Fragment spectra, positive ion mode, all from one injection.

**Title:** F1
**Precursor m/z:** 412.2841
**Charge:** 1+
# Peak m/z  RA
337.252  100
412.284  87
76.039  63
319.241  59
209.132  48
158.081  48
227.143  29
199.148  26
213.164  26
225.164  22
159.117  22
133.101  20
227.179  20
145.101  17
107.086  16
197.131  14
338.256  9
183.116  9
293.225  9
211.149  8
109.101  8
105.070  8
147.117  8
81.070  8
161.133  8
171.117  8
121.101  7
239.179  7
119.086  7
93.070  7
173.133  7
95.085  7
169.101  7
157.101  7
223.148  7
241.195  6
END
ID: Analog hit: Glycoursodeoxycholic acid | CC(CCC(=O)NCC(=O)O)C1CCC2C3C(O)CC4CC(O)CCC4(C)C3CCC12C | [M+H-2H2O]+ | delta -2.0157 | -H2. Ion formula C26H38NO3+. The link is tentative. Retention time: 4.5 min.
Peaks: 412.284: precursor; 337.252: C24H33O+ loss of C2H5NO2; 319.241: C24H31+ loss of C2H7NO3; 241.195: C18H25+; 239.179: C18H23+; 227.179: C17H23+; 227.143: C16H19O+; 225.164: C17H21+; 223.148: C17H19+; 213.164: C16H21+; 211.149: C16H19+; 209.132: C16H17+; 199.148: C15H19+; 183.116: C14H15+; 173.133: C13H17+; 171.117: C13H15+; 161.133: C12H17+; 159.117: C12H15+; 158.081: C7H12NO3+; 157.101: C12H13+; 147.117: C11H15+; 145.101: C11H13+; 133.101: C10H13+; 121.101: C9H13+; 119.086: C9H11+; 109.101: C8H13+; 107.086: C8H11+; 105.070: C8H9+; 95.085: C7H11+; 93.070: C7H9+; 81.070: C6H9+; 76.039: C2H6NO2+

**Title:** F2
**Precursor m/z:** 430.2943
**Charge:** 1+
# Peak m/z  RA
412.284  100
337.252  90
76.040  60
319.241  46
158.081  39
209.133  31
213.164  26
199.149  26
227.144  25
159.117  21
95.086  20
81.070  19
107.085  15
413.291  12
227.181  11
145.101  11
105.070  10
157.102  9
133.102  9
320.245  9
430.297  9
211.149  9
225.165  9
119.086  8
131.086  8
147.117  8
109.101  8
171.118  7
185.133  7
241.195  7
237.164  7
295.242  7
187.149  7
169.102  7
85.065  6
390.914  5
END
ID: [M+H-2H2O]+ of glycocholic acid (C26H43NO6); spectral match. CC(CCC(=O)NCC(=O)O)C1CCC2C3C(O)CC4CC(O)CCC4(C)C3CC(O)C12C. Retention time: 4.5 min.
Peaks: 430.297: precursor; 412.284: C26H38NO3+ loss of H2O; 337.252: C24H33O+ loss of C2H7NO3; 319.241: C24H31+; 295.242: C22H31+; 241.195: C18H25+; 237.164: C18H21+; 227.144: C16H19O+; 225.165: C17H21+; 213.164: C16H21+; 211.149: C16H19+; 209.133: C16H17+; 199.149: C15H19+; 187.149: C14H19+; 185.133: C14H17+; 169.102: C13H13+; 159.117: C12H15+; 158.081: C7H12NO3+; 157.102: C12H13+; 147.117: C11H15+; 145.101: C11H13+; 133.102: C10H13+; 131.086: C10H11+; 119.086: C9H11+; 109.101: C8H13+; 107.085: C8H11+; 105.070: C8H9+; 95.086: C7H11+; 85.065: C5H9O+; 81.070: C6H9+; 76.040: C2H6NO2+

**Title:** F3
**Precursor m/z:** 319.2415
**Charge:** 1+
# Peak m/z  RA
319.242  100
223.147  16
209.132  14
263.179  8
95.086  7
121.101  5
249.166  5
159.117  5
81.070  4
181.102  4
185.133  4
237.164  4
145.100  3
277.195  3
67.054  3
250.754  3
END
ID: Ion formula probably C24H31+. Confidence 0.77. Retention time: 4.5 min.
Peaks: 319.242: precursor; 277.195: C21H25+ loss of C3H6; 263.179: C20H23+ loss of C4H8; 237.164: C18H21+ loss of C6H10; 223.147: C17H19+ loss of C7H12; 209.132: C16H17+; 185.133: C14H17+; 159.117: C12H15+; 145.100: C11H13+; 121.101: C9H13+; 95.086: C7H11+; 81.070: C6H9+; 67.054: C5H7+

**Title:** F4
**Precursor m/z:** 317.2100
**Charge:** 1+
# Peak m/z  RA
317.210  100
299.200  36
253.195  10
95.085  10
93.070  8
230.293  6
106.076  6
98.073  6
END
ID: Ion formula C20H29O3+; adduct and structure open. Confidence 0.98. Retention time: 4.6 min.
Peaks: 317.210: precursor; 299.200: C20H27O2+ loss of H2O; 253.195: C19H25+ loss of CH2O2 + H2O; 95.085: C7H11+; 93.070: C7H9+
Ranked candidates for C20H28O3 [M+H]+: CC1(C(=O)O)CCCC2(C)C3=CCC4CC3(C=C4CO)CCC12: 0.16; CC(C)c1ccc2c(c1)C(O)CC1C(C)(C(=O)O)CCCC21C: 0.08; C=C1CC23CC1CCC2C1(C)CCCCC2C(=O)OC(C21)C3O: 0.05; not listed: 0.71

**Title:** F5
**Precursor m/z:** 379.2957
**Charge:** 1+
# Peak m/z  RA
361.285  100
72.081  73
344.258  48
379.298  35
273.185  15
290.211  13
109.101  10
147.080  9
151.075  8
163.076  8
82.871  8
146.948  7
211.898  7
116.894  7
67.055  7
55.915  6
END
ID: C22H39N2O3+; most likely C22H38N2O3 as [M+H]+. No structure assigned. Confidence 0.87. Retention time: 4.6 min.
Peaks: 379.298: precursor; 361.285: C22H37N2O2+ loss of H2O; 344.258: C22H34NO2+ loss of H2O + NH3; 290.211: C18H28NO2+ loss of C4H11NO; 163.076: C10H11O2+; 151.075: C9H11O2+; 147.080: C10H11O+; 109.101: C8H13+; 72.081: C4H10N+; 67.055: C5H7+

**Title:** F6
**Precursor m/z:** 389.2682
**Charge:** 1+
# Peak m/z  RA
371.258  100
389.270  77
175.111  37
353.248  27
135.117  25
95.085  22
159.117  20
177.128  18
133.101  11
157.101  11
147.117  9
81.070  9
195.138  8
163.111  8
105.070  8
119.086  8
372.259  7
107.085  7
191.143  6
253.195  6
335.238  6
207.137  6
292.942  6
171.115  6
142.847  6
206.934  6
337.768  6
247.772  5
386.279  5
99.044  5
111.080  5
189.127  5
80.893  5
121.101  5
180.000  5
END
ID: C24H37O4+; most likely C24H36O4 as [M+H]+. No structure assigned. Likely class: Steroids and steroid derivatives. Confidence 0.82. Retention time: 4.9 min.
Peaks: 389.270: precursor; 371.258: C24H35O3+ loss of H2O; 353.248: C24H33O2+ loss of 2 H2O; 335.238: C24H31O+ loss of 3 H2O; 253.195: C19H25+; 195.138: C12H19O2+; 191.143: C13H19O+; 189.127: C13H17O+; 177.128: C12H17O+; 175.111: C12H15O+; 163.111: C11H15O+; 159.117: C12H15+; 157.101: C12H13+; 147.117: C11H15+; 135.117: C10H15+; 133.101: C10H13+; 121.101: C9H13+; 119.086: C9H11+; 111.080: C7H11O+; 107.085: C8H11+; 105.070: C8H9+; 99.044: C5H7O2+; 95.085: C7H11+; 81.070: C6H9+
Ranked candidates for C24H36O4 [M+H]+: 3beta-Hydroxy-7-oxochol-5-en-24-oic Acid, CC(CCC(=O)O)C1CCC2C3C(=O)C=C4CC(O)CCC4(C)C3CCC12C: 0.30; 3beta-Hydroxy-11-oxo-5beta-chol-8-en-24-oic Acid, CC(CCC(=O)O)C1CCC2C3=C(C(=O)CC21C)C1(C)CCC(O)CC1CC3: 0.06; CC(CCC(=O)O)C1CCC2C3=CC(=O)C4CC(O)CCC4(C)C3CCC21C (in silico): 0.05; not listed: 0.59

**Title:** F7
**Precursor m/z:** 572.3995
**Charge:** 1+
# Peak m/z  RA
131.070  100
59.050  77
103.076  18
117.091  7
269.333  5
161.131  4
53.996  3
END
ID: C27H58NO11+; most likely C27H54O11 as [M+NH4]+. No structure assigned. Confidence 0.99. Retention time: 4.9 min.
Peaks: 131.070: C6H11O3+; 117.091: C6H13O2+; 103.076: C5H11O2+; 59.050: C3H7O+
Ranked candidates for C27H54O11 [M+NH4]+: CC(O)COC(C)COC(C)COC(C)COC(C)COC(C)COC(C)COC(C)COC(C)C(=O)O (in silico): 0.10; CC(O)COC(C)COC(C)COC(C)C(=O)OC(C)COC(C)COC(C)COC(C)COC(C)CO: 0.08; CC(O)COC(C)COC(C)COC(C)COC(C)COC(C)COC(C)COC(C)COCCC(=O)O: 0.07; not listed: 0.75

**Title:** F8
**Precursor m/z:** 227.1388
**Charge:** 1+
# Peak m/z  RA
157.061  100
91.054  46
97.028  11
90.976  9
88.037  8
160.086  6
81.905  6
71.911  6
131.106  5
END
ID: C11H19N2O3+; most likely C11H18N2O3 as [M+H]+. No structure assigned. Likely class: Azolidines. Confidence 0.95. Retention time: 5.0 min.
Peaks: 157.061: C6H9N2O3+ loss of C5H10; 131.106: C7H15O2+ loss of C4H4N2O; 97.028: C5H5O2+; 91.054: C7H7+
Ranked candidates for C11H18N2O3 [M+H]+: pentobarbital, CCCC(C)C1(CC)C(=O)NC(=O)NC1=O: 0.30; 5-ethyl-5-pentan-3-yl-1,3-diazinane-2,4,6-trione, CCC(CC)C1(CC)C(=O)NC(=O)NC1=O: 0.07; Amobarbital, CCC1(CCC(C)C)C(=O)N=C(O)NC1=O: 0.04; 5-ethyl-5-(2-methylbutan-2-yl)-1,3-diazinane-2,4,6-trione, CCC(C)(C)C1(CC)C(=O)NC(=O)NC1=O: 0.03; not listed: 0.56

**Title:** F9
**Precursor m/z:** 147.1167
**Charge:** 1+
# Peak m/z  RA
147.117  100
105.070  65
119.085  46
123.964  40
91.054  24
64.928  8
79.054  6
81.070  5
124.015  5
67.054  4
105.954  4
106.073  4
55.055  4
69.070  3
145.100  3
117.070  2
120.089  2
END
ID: Ion formula C11H15+; adduct and structure open. Confidence 1.00. Retention time: 5.1 min.
Peaks: 147.117: precursor; 119.085: C9H11+ loss of C2H4; 105.070: C8H9+ loss of C3H6; 91.054: C7H7+ loss of C4H8; 81.070: C6H9+ loss of C5H6; 79.054: C6H7+ loss of C5H8; 69.070: C5H9+ loss of C6H6; 67.054: C5H7+ loss of C6H8; 55.055: C4H7+ loss of C7H8

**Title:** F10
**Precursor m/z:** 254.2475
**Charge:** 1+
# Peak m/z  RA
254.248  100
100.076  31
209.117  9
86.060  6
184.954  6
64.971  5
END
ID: Ion formula C16H32NO+; adduct and structure open. Confidence 0.98. Retention time: 5.2 min.
Peaks: 254.248: precursor; 100.076: C5H10NO+; 86.060: C4H8NO+

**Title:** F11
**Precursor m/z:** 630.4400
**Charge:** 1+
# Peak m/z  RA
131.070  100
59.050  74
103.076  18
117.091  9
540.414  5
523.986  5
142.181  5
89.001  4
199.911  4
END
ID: C30H64NO12+; most likely C30H60O12 as [M+NH4]+. No structure assigned. Confidence 0.95. Retention time: 5.3 min.
Peaks: 131.070: C6H11O3+; 117.091: C6H13O2+; 103.076: C5H11O2+; 59.050: C3H7O+
Ranked candidates for C30H60O12 [M+NH4]+: CC(O)COC(C)COC(C)COC(C)COC(C)COC(C)COC(C)COC(C)COC(C)COC(C)C(=O)O (in silico): 0.11; CC(O)COC(C)COC(C)COC(C)COC(C)COC(C)COC(C)COC(C)COC(C)COCCC(=O)O: 0.04; not listed: 0.85

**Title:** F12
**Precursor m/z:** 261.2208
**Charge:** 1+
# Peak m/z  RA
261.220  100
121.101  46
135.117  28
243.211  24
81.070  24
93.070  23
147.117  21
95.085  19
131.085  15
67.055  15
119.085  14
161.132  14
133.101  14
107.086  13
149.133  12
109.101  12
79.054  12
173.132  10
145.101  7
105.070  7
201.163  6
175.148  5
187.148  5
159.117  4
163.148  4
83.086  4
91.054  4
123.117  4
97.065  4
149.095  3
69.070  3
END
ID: Ion formula C18H29O+; adduct and structure open. Confidence 1.00. Retention time: 5.3 min.
Peaks: 261.220: precursor; 243.211: C18H27+ loss of H2O; 201.163: C15H21+ loss of C3H8O; 187.148: C14H19+ loss of C4H10O; 175.148: C13H19+ loss of C5H10O; 173.132: C13H17+ loss of C5H12O; 163.148: C12H19+ loss of C6H10O; 161.132: C12H17+; 159.117: C12H15+; 149.133: C11H17+; 147.117: C11H15+; 145.101: C11H13+; 135.117: C10H15+; 133.101: C10H13+; 131.085: C10H11+; 123.117: C9H15+; 121.101: C9H13+; 119.085: C9H11+; 109.101: C8H13+; 107.086: C8H11+; 105.070: C8H9+; 97.065: C6H9O+; 95.085: C7H11+; 93.070: C7H9+; 91.054: C7H7+; 83.086: C6H11+; 81.070: C6H9+; 79.054: C6H7+; 69.070: C5H9+; 67.055: C5H7+

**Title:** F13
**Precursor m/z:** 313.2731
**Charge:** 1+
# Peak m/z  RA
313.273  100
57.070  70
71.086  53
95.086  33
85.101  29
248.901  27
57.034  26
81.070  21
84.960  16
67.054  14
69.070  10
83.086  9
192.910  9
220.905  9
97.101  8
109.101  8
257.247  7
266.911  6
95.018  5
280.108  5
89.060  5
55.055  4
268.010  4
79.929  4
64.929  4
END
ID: Ion formula C19H37O3+; adduct and structure open. Likely class: Glycerolipids. May be an in-source fragment. Confidence 1.00. Retention time: 6.1 min.
Peaks: 313.273: precursor; 257.247: C16H33O2+ loss of C3H4O; 109.101: C8H13+; 97.101: C7H13+; 95.086: C7H11+; 85.101: C6H13+; 83.086: C6H11+; 81.070: C6H9+; 71.086: C5H11+; 69.070: C5H9+; 67.054: C5H7+; 57.070: C4H9+; 57.034: C3H5O+; 55.055: C4H7+

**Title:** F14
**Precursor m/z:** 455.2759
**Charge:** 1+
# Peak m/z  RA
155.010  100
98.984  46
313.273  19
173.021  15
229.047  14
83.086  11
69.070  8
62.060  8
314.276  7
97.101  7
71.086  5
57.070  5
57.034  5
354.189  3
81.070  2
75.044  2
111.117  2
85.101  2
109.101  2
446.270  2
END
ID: C21H44O8P+; most likely C21H43O8P as [M+H]+. No structure assigned. Likely class: Glycerophospholipids. Confidence 0.96. Retention time: 6.2 min.
Peaks: 313.273: C19H37O3+; 229.047: C6H14O7P+; 173.021: C3H10O6P+; 155.010: C3H8O5P+; 98.984: H4O4P+; 97.101: C7H13+; 83.086: C6H11+; 71.086: C5H11+; 69.070: C5H9+; 57.070: C4H9+; 57.034: C3H5O+

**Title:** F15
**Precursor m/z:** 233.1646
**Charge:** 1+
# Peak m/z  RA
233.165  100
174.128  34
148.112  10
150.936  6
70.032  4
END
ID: C14H21N2O+; most likely C14H20N2O as [M+H]+. No structure assigned. Confidence 0.91. Retention time: 6.2 min.
Peaks: 233.165: precursor; 174.128: C12H16N+ loss of C2H5NO; 148.112: C10H14N+ loss of C4H7NO

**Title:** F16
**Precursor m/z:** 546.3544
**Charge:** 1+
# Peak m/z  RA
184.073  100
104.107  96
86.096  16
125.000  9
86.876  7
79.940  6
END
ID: Fragments are those of a lysophosphatidylcholine. Mass fits LPC 20:3, C28H52NO7P, as [M+H]+. Retention time: 6.3 min.
Peaks: 184.073: C5H15NO4P+; 125.000: C2H6O4P+; 104.107: C5H14NO+; 86.096: C5H12N+

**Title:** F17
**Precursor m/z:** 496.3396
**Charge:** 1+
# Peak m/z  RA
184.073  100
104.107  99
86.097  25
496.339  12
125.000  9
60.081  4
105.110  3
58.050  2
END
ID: LPC 16:0, C24H50NO7P, [M+H]+; lysophosphatidylcholine by its class-specific fragments. Retention time: 6.3 min.
Peaks: 496.339: precursor; 184.073: C5H15NO4P+; 125.000: C2H6O4P+; 104.107: C5H14NO+; 86.097: C5H12N+

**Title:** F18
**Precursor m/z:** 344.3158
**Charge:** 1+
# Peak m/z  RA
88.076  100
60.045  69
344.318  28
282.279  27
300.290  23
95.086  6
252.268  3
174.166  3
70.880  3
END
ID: Ion formula C20H42NO3+; adduct and structure open. Confidence 0.98. Retention time: 6.4 min.
Peaks: 344.318: precursor; 300.290: C18H38NO2+ loss of C2H4O; 282.279: C18H36NO+ loss of C2H6O2; 95.086: C7H11+; 88.076: C4H10NO+; 60.045: C2H6NO+
Ranked candidates for C20H41NO3 [M+H]+: 4-(hydroxymethyl)-2-methyl-6-tetradecyl-1,3-oxazinan-5-ol, CCCCCCCCCCCCCCC1OC(C)NC(CO)C1O: 0.39; not listed: 0.61

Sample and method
Organism: Rattus
Acquired on: Q Exactive
Study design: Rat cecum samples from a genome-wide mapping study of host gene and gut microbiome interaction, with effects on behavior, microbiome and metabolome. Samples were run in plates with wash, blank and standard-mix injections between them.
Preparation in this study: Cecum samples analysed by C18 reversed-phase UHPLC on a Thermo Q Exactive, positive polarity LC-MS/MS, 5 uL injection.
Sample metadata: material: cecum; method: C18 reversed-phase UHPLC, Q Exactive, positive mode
Title: SEED - Rat Cecum
Keywords: SEED, CMI, rat, cecum
Accession: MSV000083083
